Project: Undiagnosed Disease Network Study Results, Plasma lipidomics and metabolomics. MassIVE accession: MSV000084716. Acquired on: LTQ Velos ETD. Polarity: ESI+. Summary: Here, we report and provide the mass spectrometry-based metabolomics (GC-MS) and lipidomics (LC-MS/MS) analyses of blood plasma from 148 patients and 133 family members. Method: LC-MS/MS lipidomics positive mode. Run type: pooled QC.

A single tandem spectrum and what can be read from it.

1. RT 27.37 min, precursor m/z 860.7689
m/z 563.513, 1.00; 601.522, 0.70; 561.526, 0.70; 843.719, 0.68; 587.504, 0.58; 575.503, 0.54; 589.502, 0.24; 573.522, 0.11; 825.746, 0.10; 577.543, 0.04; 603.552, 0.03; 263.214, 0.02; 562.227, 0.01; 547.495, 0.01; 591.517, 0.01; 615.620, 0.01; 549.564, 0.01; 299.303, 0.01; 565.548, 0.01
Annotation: triacylglycerol; TG 51:3; C54H98O6; [M+NH4]+. Sum composition; the individual chains are not resolved.
Fragment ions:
- 587.504 C38H67O4+
- 575.503 C37H67O4+
- 573.522 C38H69O3+
